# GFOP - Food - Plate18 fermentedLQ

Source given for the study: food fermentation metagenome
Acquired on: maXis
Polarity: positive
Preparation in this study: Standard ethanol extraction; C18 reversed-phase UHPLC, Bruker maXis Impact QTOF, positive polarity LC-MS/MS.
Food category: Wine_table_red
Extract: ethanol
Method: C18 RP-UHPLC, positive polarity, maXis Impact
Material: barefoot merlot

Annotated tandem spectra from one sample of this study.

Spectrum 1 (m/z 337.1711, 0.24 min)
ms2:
  70.0658: 16.5  # C4H8N+
  98.9829: 9.2
  112.0804: 9.4
  114.1008: 44.4
  116.0717: 10.6
  128.0704: 24.4  # C6H10NO2+
  130.0970: 34.4  # C5H12N3O+
  131.1290: 11.2  # C5H15N4+
  150.0896: 14.3  # C7H10N4+•
  154.0864: 17.1  # C8H12NO2+
  158.0911: 34.3
  173.1400: 16.4  # C7H17N4O+
  175.1178: 48.6  # C6H15N4O2+
  180.1012: 10.6  # C10H14NO2+
  182.0913: 7.2  # C8H12N3O2+
  192.1146: 7.8
  198.1125: 53.6  # C10H16NO3+
  214.1075: 23.1  # C10H16NO4+
  216.1216: 24.5
  224.1019: 8.6  # C10H14N3O3+
  232.1154: 17.2
  242.1024: 35.5  # C11H16NO5+
  247.1433: 8.0
  257.1595: 34.4  # C11H21N4O3+
  260.1129: 28.1  # C11H18NO6+
  266.1107: 7.3
  319.1632: 16.6
  337.1715: 100.0  # C12H25N4O7+ precursor
Assignment: Ion C12H25N4O7+, likely [M+H]+ of C12H24N4O7; structure open. Confidence 0.93.
Ranked candidates for C12H24N4O7 [M+H]+: 0.17 N2-Fructopyranosylarginine, N=C(N)NCCCC(NCC1(O)OCC(O)C(O)C1O)C(=O)O; 0.08 NC(N)=NCCCC(NC(C=O)C(O)C(O)C(O)CO)C(=O)O (in silico); 0.07 NC(N)=NCCCC(NC1C(O)OC(CO)C(O)C1O)C(=O)O; 0.06 NC(N)=NCCCC(NCC(=O)C(O)C(O)C(O)CO)C(=O)O; 0.62 none of these

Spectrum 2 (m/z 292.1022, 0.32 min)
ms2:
  70.0663: 4.9
  100.0755: 3.2
  112.0755: 13.2  # C6H10NO+
  116.0708: 5.6  # C5H10NO2+
  128.0704: 10.1  # C6H10NO2+
  136.0755: 2.7
  140.0698: 4.5  # C7H10NO2+
  142.0857: 15.2  # C7H12NO2+
  150.0908: 3.8
  154.0861: 5.2  # C8H12NO2+
  158.0810: 5.0  # C7H12NO3+
  164.0704: 3.0
  166.0859: 5.8  # C9H12NO2+
  170.0810: 4.2  # C8H12NO3+
  182.0810: 3.2
  194.0808: 13.0  # C10H12NO3+
  200.0913: 5.4  # C9H14NO4+
  210.0756: 13.7  # C10H12NO4+
  214.1069: 2.9
  228.0860: 38.0  # C10H14NO5+
  229.0892: 4.1
  238.0709: 3.0
  246.0967: 59.8  # C10H16NO6+
  247.1003: 6.2
  256.0811: 100.0  # C11H14NO6+
  257.0844: 12.4
  274.0918: 20.6  # C11H16NO7+
  292.1024: 5.4  # C11H18NO8+ precursor
Assignment: Ion formula C11H18NO8+; adduct and structure open. Confidence 1.00.

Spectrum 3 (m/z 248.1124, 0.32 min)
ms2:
  70.0666: 7.7
  84.0814: 4.3  # C5H10N+
  100.0754: 8.6  # C5H10NO+
  110.0603: 3.1
  112.0756: 17.4  # C6H10NO+
  116.0705: 7.7  # C5H10NO2+
  120.0804: 2.6
  122.0967: 2.7
  124.0761: 6.3  # C7H10NO+
  128.0703: 21.0  # C6H10NO2+
  138.0909: 3.9
  140.0710: 7.7  # C7H10NO2+
  142.0863: 15.4  # C7H12NO2+
  148.0758: 3.2
  150.0911: 7.9  # C9H12NO+
  158.0798: 2.9
  166.0861: 12.8  # C9H12NO2+
  168.1017: 5.8  # C9H14NO2+
  170.0809: 12.0  # C8H12NO3+
  184.0965: 100.0  # C9H14NO3+
  185.0998: 7.8
  194.0810: 6.6  # C10H12NO3+
  202.1069: 67.8  # C9H16NO4+
  203.1101: 6.1
  212.0911: 79.0  # C10H14NO4+
  213.0946: 7.3
  230.1022: 41.9  # C10H16NO5+
  231.1059: 3.7
Assignment: Ion formula C10H18NO6+; adduct and structure open. Confidence 1.00.

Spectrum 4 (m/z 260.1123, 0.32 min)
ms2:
  84.0815: 16.8  # C5H10N+
  98.9835: 10.1
  100.0759: 29.7  # C5H10NO+
  104.1065: 10.3  # C5H14NO+
  110.0601: 12.0  # C6H8NO+
  112.0755: 34.1  # C6H10NO+
  116.0698: 12.0  # C5H10NO2+
  124.9994: 12.5
  128.0702: 72.3  # C6H10NO2+
  140.0702: 29.5  # C7H10NO2+
  140.1062: 35.2  # C8H14NO+
  142.0838: 12.0
  154.0491: 9.9  # C7H8NO3+
  154.0876: 16.6
  180.1001: 12.1
  184.0735: 9.7
  186.0738: 9.4
  196.0967: 18.1  # C10H14NO3+
  198.1120: 50.4  # C10H16NO3+
  213.1243: 9.9
  214.1068: 100.0  # C10H16NO4+
  215.1091: 10.8
  216.1219: 28.5  # C10H18NO4+
  226.1066: 38.7
  232.1181: 36.1  # C10H18NO5+
  242.1026: 67.0  # C11H16NO5+
  244.1177: 26.5
  260.1125: 23.5  # C11H18NO6+ precursor
Assignment: Ion formula C11H18NO6+; adduct and structure open. Class: Carboxylic acids and derivatives. Confidence 0.99.

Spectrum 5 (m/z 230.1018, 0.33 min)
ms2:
  70.0665: 39.2
  96.0818: 9.9
  98.0604: 6.3  # C5H8NO+
  100.0758: 13.8  # C5H10NO+
  110.0598: 13.9  # C6H8NO+
  112.0769: 20.9
  116.0707: 100.0  # C5H10NO2+
  124.0753: 15.8  # C7H10NO+
  126.0908: 74.2  # C7H12NO+
  128.0716: 23.4
  138.0930: 10.4
  140.0702: 7.2  # C7H10NO2+
  140.1063: 6.2  # C8H14NO+
  142.0867: 40.8  # C7H12NO2+
  150.0907: 28.3  # C9H12NO+
  154.0872: 9.0
  156.0651: 16.6  # C7H10NO3+
  166.0871: 9.7
  168.1019: 22.2  # C9H14NO2+
  170.0820: 12.1
  184.0963: 79.6  # C9H14NO3+
  185.0990: 6.8
  186.1124: 7.0  # C9H16NO3+
  196.0962: 14.0
  198.1120: 6.5
  202.1070: 16.6  # C9H16NO4+
  212.0913: 47.6  # C10H14NO4+
  230.1012: 51.6  # C10H16NO5+ precursor
Assignment: Ion formula C10H16NO5+; adduct and structure open. Confidence 0.99. Co-elutes with 3, which gives this ion as a fragment: possibly formed in the source.

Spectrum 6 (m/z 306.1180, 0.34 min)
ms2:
  70.0666: 4.2
  97.0290: 2.6
  112.0758: 12.1  # C6H10NO+
  114.0915: 3.0
  128.0706: 3.8
  130.0863: 10.0  # C6H12NO2+
  140.0702: 4.9  # C7H10NO2+
  142.0863: 17.5  # C7H12NO2+
  154.0860: 3.4
  164.0711: 3.4
  166.0861: 3.7
  170.0814: 4.0  # C8H12NO3+
  172.0961: 5.1  # C8H14NO3+
  173.0448: 3.2
  200.0918: 3.1
  208.0970: 12.1  # C11H14NO3+
  210.0760: 12.5  # C10H12NO4+
  228.0863: 41.9  # C10H14NO5+
  229.0889: 4.3
  242.1024: 6.5  # C11H16NO5+
  246.0966: 36.9  # C10H16NO6+
  247.1005: 4.5
  252.0860: 4.3  # C12H14NO5+
  260.1127: 4.2  # C11H18NO6+
  270.0968: 100.0  # C12H16NO6+
  271.1005: 15.1
  288.1078: 19.2  # C12H18NO7+
  306.1173: 7.3  # C12H20NO8+ precursor
Assignment: Ion formula C12H20NO8+; adduct and structure open. Confidence 1.00.

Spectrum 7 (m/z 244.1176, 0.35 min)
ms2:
  70.0660: 18.2  # C4H8N+
  97.0294: 6.0
  100.0756: 10.5  # C5H10NO+
  110.0609: 14.6
  112.0753: 21.7  # C6H10NO+
  113.0344: 10.9
  116.0702: 60.3  # C5H10NO2+
  124.0764: 7.2  # C7H10NO+
  126.0545: 11.1  # C6H8NO2+
  128.0708: 29.2  # C6H10NO2+
  138.0908: 5.9  # C8H12NO+
  140.0697: 16.7  # C7H10NO2+
  142.0869: 13.2  # C7H12NO2+
  150.0910: 6.3  # C9H12NO+
  152.0698: 8.7  # C8H10NO2+
  152.1068: 6.7  # C9H14NO+
  166.0875: 5.9
  168.1004: 6.3
  180.1028: 7.3
  184.0976: 24.5  # C9H14NO3+
  198.1119: 100.0  # C10H16NO3+
  202.1085: 11.5
  212.0907: 21.0  # C10H14NO4+
  216.1223: 9.8  # C10H18NO4+
  226.1056: 10.5
  230.1014: 8.5  # C10H16NO5+
  242.1572: 15.9
  244.1179: 9.0  # C11H18NO5+ precursor
Assignment: Ion formula C11H18NO5+; adduct and structure open. Class: Carboxylic acids and derivatives. Confidence 0.99. May be an in-source fragment of 4.

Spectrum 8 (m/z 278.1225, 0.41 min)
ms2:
  70.0666: 20.0
  100.0762: 36.1  # C5H10NO+
  112.0754: 34.9  # C6H10NO+
  116.0700: 27.8  # C5H10NO2+
  128.0701: 100.0  # C6H10NO2+
  142.0860: 36.1  # C7H12NO2+
  144.1019: 13.4  # C7H14NO2+
  150.0920: 13.3  # C9H12NO+
  154.0838: 12.3
  156.1013: 14.3  # C8H14NO2+
  158.0797: 12.5
  163.0418: 14.1
  166.0860: 18.0  # C9H12NO2+
  170.0803: 11.7  # C8H12NO3+
  176.0801: 13.9
  184.0969: 55.7  # C9H14NO3+
  196.0956: 19.5  # C10H14NO3+
  202.1073: 20.2  # C9H16NO4+
  212.0914: 24.8  # C10H14NO4+
  214.1067: 100.0  # C10H16NO4+
  230.1385: 12.7
  232.0744: 11.8
  232.1161: 42.0
  240.1220: 67.2
  242.1010: 81.6  # C11H16NO5+
  243.1054: 14.0
  258.1308: 16.9
  260.1122: 70.9  # C11H18NO6+
Assignment: Ion C11H20NO7+, likely [M+H]+ of C11H19NO7; structure open. Class: Carboxylic acids and derivatives. Confidence 0.93.
Ranked candidates for C11H19NO7 [M+H]+: 0.25 O=C(CN1CCCC1C(=O)O)C(O)C(O)C(O)CO; 0.12 O=C(O)C1CCCN1CC1(O)OCC(O)C(O)C1O; 0.07 N-(1-Deoxy-1-fructosyl)proline, O=C(O)C1CCCN1CC1(O)OC(CO)C(O)C1O; 0.05 O=C(O)C1CCCN1C1C(O)OC(CO)C(O)C1O; 0.51 none of these

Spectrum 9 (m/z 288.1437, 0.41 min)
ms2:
  70.0660: 10.9  # C4H8N+
  84.0815: 8.9  # C5H10N+
  97.0286: 7.4  # C5H5O2+
  110.0597: 9.4  # C6H8NO+
  112.0748: 17.5  # C6H10NO+
  124.0760: 7.6  # C7H10NO+
  128.0700: 13.3  # C6H10NO2+
  128.1066: 15.5  # C7H14NO+
  140.0692: 9.3
  142.0860: 10.6  # C7H12NO2+
  144.1013: 52.7  # C7H14NO2+
  150.0911: 7.1  # C9H12NO+
  152.0698: 9.7  # C8H10NO2+
  154.0500: 7.7  # C7H8NO3+
  154.0855: 21.3  # C8H12NO2+
  156.1015: 32.7  # C8H14NO2+
  194.0838: 6.7
  196.0966: 25.6  # C10H14NO3+
  214.1068: 100.0  # C10H16NO4+
  215.1079: 10.4
  226.1075: 8.4  # C11H16NO4+
  228.0848: 13.9
  242.1008: 35.9  # C11H16NO5+
  246.0962: 19.6  # C10H16NO6+
  256.0816: 39.5
  270.1340: 94.2  # C13H20NO5+
  271.1365: 14.5
  288.1448: 22.2  # C13H22NO6+ precursor
Assignment: Ion formula C13H22NO6+; adduct and structure open. Confidence 1.00.

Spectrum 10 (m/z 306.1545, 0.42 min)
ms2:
  70.0666: 2.8
  97.0289: 3.1
  110.0606: 2.8
  112.0757: 10.7  # C6H10NO+
  127.0388: 2.7
  128.0702: 3.9
  128.1069: 11.4  # C7H14NO+
  140.0701: 3.3
  142.0859: 5.7  # C7H12NO2+
  144.1014: 30.6  # C7H14NO2+
  152.0695: 4.9  # C8H10NO2+
  154.0861: 9.2  # C8H12NO2+
  156.1017: 26.9  # C8H14NO2+
  157.1052: 3.1
  196.0966: 17.0  # C10H14NO3+
  198.1118: 5.2  # C10H16NO3+
  214.1070: 73.6  # C10H16NO4+
  215.1106: 7.9
  226.1074: 9.7  # C11H16NO4+
  228.1221: 3.7
  232.1178: 7.1  # C10H18NO5+
  242.1022: 16.8  # C11H16NO5+
  244.1170: 4.4  # C11H18NO5+
  252.1234: 2.9
  270.1333: 100.0  # C13H20NO5+
  271.1367: 12.9
  288.1440: 41.9  # C13H22NO6+
  289.1466: 5.4
Assignment: Ion C13H24NO7+, likely [M+H]+ of C13H23NO7; structure open. Confidence 0.97.
Ranked candidates for C13H23NO7 [M+H]+: 0.15 CCOC(=O)C1CCCN1CC(=O)C(O)C(O)C(O)CO (in silico); 0.03 CCOC(=O)C1CCCN1CC1(O)OC(CO)C(O)C1O (in silico); 0.03 CCOC(=O)C1CCCN1CC1(O)OCC(O)C(O)C1O (in silico); 0.79 none of these

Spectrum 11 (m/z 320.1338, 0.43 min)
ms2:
  70.0661: 3.3
  112.0757: 10.8  # C6H10NO+
  140.0709: 3.6
  142.0863: 14.1  # C7H12NO2+
  144.1017: 12.5  # C7H14NO2+
  154.0858: 4.6  # C8H12NO2+
  156.1021: 6.0  # C8H14NO2+
  166.0857: 3.3
  170.0803: 2.8
  186.1115: 4.6  # C9H16NO3+
  194.0811: 5.1  # C10H12NO3+
  200.0918: 4.1  # C9H14NO4+
  210.0758: 11.9  # C10H12NO4+
  222.1117: 7.1  # C12H16NO3+
  228.0864: 42.1  # C10H14NO5+
  229.0898: 5.4
  238.0709: 3.0
  238.1075: 3.7
  246.0971: 48.9  # C10H16NO6+
  247.0996: 5.2
  256.0812: 25.7  # C11H14NO6+
  256.1155: 2.9
  274.1281: 5.7  # C12H20NO6+
  284.1125: 100.0  # C13H18NO6+
  285.1163: 13.9
  302.1232: 20.7  # C13H20NO7+
  303.1259: 2.8
  320.1339: 9.3  # C13H22NO8+ precursor
Assignment: Ion formula C13H22NO8+; adduct and structure open. Class: Carboxylic acids and derivatives. Confidence 1.00.

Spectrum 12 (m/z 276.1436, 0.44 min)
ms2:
  70.0659: 11.7  # C4H8N+
  100.0766: 10.1
  110.0596: 7.6  # C6H8NO+
  112.0759: 21.7  # C6H10NO+
  116.0710: 12.2  # C5H10NO2+
  124.0760: 7.0  # C7H10NO+
  128.0704: 37.1  # C6H10NO2+
  140.0693: 8.2
  142.0860: 30.6  # C7H12NO2+
  144.1012: 15.9  # C7H14NO2+
  150.0920: 10.2  # C9H12NO+
  156.1024: 12.6  # C8H14NO2+
  158.0807: 6.6  # C7H12NO3+
  163.0423: 15.7
  166.0864: 22.0  # C9H12NO2+
  168.1018: 8.6  # C9H14NO2+
  184.0963: 94.7  # C9H14NO3+
  194.0803: 9.3  # C10H12NO3+
  202.1065: 23.8  # C9H16NO4+
  212.0912: 39.3  # C10H14NO4+
  214.1076: 19.5  # C10H16NO4+
  232.1030: 14.0
  240.1228: 100.0  # C12H18NO4+
  241.1245: 12.6
  242.1011: 21.2  # C11H16NO5+
  258.1330: 27.2  # C12H20NO5+
  260.1119: 15.4  # C11H18NO6+
  274.1282: 6.0
Assignment: Ion formula C12H22NO6+; adduct and structure open. Confidence 0.99.

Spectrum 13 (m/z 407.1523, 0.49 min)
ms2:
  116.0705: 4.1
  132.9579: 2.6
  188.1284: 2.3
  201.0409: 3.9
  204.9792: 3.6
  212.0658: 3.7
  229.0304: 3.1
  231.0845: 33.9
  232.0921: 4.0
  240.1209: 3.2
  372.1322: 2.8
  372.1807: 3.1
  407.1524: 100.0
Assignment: No annotation.

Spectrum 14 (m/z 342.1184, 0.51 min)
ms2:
  70.0656: 10.8  # C4H8N+
  91.0550: 20.5  # C7H7+
  103.0541: 10.1  # C8H7+
  105.0700: 11.6  # C8H9+
  120.0802: 42.7  # C8H10N+
  130.0659: 58.4  # C9H8N+
  131.0495: 21.1  # C9H7O+
  132.0785: 28.7
  134.0967: 12.7  # C9H12N+
  143.0796: 12.6
  144.0825: 25.0
  149.0600: 10.0  # C9H9O2+
  162.0910: 28.1  # C10H12NO+
  171.0809: 24.7  # C12H11O+
  173.0920: 15.3
  196.0765: 10.5  # C13H10NO+
  198.0908: 64.7  # C13H12NO+
  229.1179: 13.1
  242.0801: 23.8  # C14H12NO3+
  244.0963: 49.3  # C14H14NO3+
  250.1082: 16.4  # C13H16NO4+
  260.0911: 12.2  # C14H14NO4+
  278.1013: 100.0  # C14H16NO5+
  279.1051: 13.4
  296.1140: 20.8  # C14H18NO6+
  306.0974: 71.9  # C15H16NO6+
  307.1007: 13.9
  324.1062: 24.7  # C15H18NO7+
Assignment: Ion C15H20NO8+, likely [M+H]+ of C15H19NO8; structure open. Class: Carboxylic acids and derivatives. Confidence 0.99.
Ranked candidates for C15H19NO8 [M+H]+: 0.13 O=C(O)C(Cc1ccccc1)NCC(=O)C(O)C(O)C(O)C(=O)O; 0.11 O=C(O)C(Cc1ccccc1)NC(=O)C1OC(O)C(O)C(O)C1O (in silico); 0.76 none of these

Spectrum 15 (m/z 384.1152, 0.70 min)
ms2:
  136.0617: 10.1  # C5H6N5+ protonated adenine
  162.0768: 22.1
  188.0555: 14.4
  192.0508: 16.7
  206.0678: 11.5  # C8H8N5O2+
  234.0620: 15.3
  235.0651: 2.7
  252.0718: 100.0  # C9H10N5O4+ (*n1cnc2c(NC(CC(=O)O)C(=O)O)ncnc21)
  253.0760: 13.9
  293.0542: 3.6
  384.1125: 2.9  # C14H18N5O8+ precursor
Assignment: Level 2: S-N6-succinyladenosine | C14H17N5O8 | [M+H]+ | O=C(O)CC(Nc1ncnc2c1ncn2C1OC(CO)C(O)C1O)C(=O)O

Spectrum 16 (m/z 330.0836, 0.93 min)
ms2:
  86.0965: 3.1
  117.0324: 3.6
  135.0448: 12.0  # C8H7O2+ (*C=Cc1ccc(O)c(O)c1)
  136.0427: 3.6
  145.0268: 13.7
  149.0595: 9.3  # C9H9O2+
  163.0386: 100.0  # C9H7O3+ caffeoyl acylium
  164.0453: 5.1
Assignment: [M+NH4]+ of C13H12O9: caftaric acid, O=C(C=Cc1ccc(O)c(O)c1)OC(C(=O)O)C(O)C(=O)O. Class: Cinnamic acids and derivatives. Confidence 0.92.
Ranked candidates for C13H12O9 [M+NH4]+: 0.92 caftaric acid, O=C(C=Cc1ccc(O)c(O)c1)OC(C(=O)O)C(O)C(=O)O; 0.08 none of these

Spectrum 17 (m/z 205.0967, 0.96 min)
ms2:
  91.0549: 8.8  # C7H7+
  115.0538: 20.2  # C9H7+
  116.0558: 4.1
  117.0614: 6.7
  118.0654: 97.5  # C8H8N+ (*c1c[nH]c2ccccc12)
  119.0667: 7.4
  130.0646: 16.6  # C9H8N+ indolylmethyl (quinolinium)
  132.0796: 24.3  # C9H10N+ (*Cc1c[nH]c2ccccc12)
  142.0667: 16.7
  143.0729: 52.0  # C10H9N+•
  144.0801: 42.7  # C10H10N+
  146.0600: 100.0  # C9H8NO+
  159.0910: 18.1  # C10H11N2+ tryptophan immonium
  160.0753: 4.3
  170.0612: 18.0
  188.0702: 8.2  # C11H10NO2+
Assignment: Neutral formula C11H12N2O2 ([M+H]+); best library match Tryptophan, SMILES c1cccc2c(CC(N)C(=O)O)c[nH]c12.

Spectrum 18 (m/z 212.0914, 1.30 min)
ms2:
  82.0659: 2.2
  106.0660: 5.4
  122.0616: 2.9
  123.0627: 4.0
  124.0757: 7.7  # C7H10NO+
  138.0902: 3.5
  148.0747: 10.9  # C9H10NO+
  166.0864: 100.0  # C9H12NO2+
  167.0873: 12.0
Assignment: Ion C10H14NO4+, likely [M+H]+ of C10H13NO4; structure open. Confidence 0.97.

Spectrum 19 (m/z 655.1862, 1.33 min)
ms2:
  289.0667: 2.1
  331.0799: 100.0  # C17H15O7+
  332.0836: 17.6
  333.0923: 2.9
  493.1349: 14.1  # C23H25O12+
  494.1379: 3.0
  622.0275: 3.3
  655.1915: 2.2  # C29H35O17+ precursor
Assignment: Ion formula C29H35O17+; adduct and structure open. Confidence 0.99.

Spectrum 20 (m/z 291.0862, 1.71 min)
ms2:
  111.0445: 2.0  # C6H7O2+
  119.0478: 11.3
  123.0441: 60.3  # C7H7O2+
  124.0495: 4.0
  133.0645: 4.6  # C9H9O+
  139.0385: 100.0  # C7H7O3+
  140.0434: 6.2
  143.0476: 3.0
  147.0430: 29.3  # C9H7O2+
  148.0477: 2.1
  151.0368: 3.2
  153.0537: 2.2  # C8H9O3+
  161.0591: 15.8  # C10H9O2+
  162.0611: 2.1
  163.0371: 2.2
  165.0543: 8.2  # C9H9O3+
  179.0683: 5.5
  189.0548: 3.5  # C11H9O3+
  207.0650: 8.8  # C11H11O4+
Assignment: Putatively epicatechin (C15H14O6, [M+H]+): Oc1cc(O)c2c(c1)OC(c1ccc(O)c(O)c1)C(O)C2 The spectrum does not separate it from 3`,4,4`,5,7-Pentahydroxyflavan (Oc1cc(O)c2c(c1)OC(c1ccc(O)c(O)c1)CC2O).

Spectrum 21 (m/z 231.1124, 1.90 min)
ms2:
  117.0621: 2.3
  118.0645: 4.9  # C8H8N+
  130.0648: 10.5  # C9H8N+ indolylmethyl (quinolinium)
  143.0723: 35.3  # C10H9N+•
  144.0782: 10.3
  146.0603: 11.5  # C9H8NO+
  154.0648: 14.6  # C11H8N+
  155.0699: 2.9
  156.0800: 10.5  # C11H10N+
  157.0884: 7.6
  158.0961: 100.0  # C11H12N+
  159.0986: 9.8
  167.0745: 3.3
  168.0801: 30.3  # C12H10N+
  169.0850: 4.5
  170.0578: 2.7
  170.0950: 3.5
  188.0707: 2.4  # C11H10NO2+
  196.0792: 2.3
  214.0854: 4.0  # C13H12NO2+
Assignment: Putatively Tetrahydroharman-3-carboxylic acid (C13H14N2O2, [M+H]+): CC1NC(C(=O)O)Cc2c1[nH]c1ccccc21

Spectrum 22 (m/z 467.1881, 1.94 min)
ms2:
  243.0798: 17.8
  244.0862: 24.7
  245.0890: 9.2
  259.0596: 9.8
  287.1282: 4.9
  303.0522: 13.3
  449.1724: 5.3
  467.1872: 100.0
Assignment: No annotation.
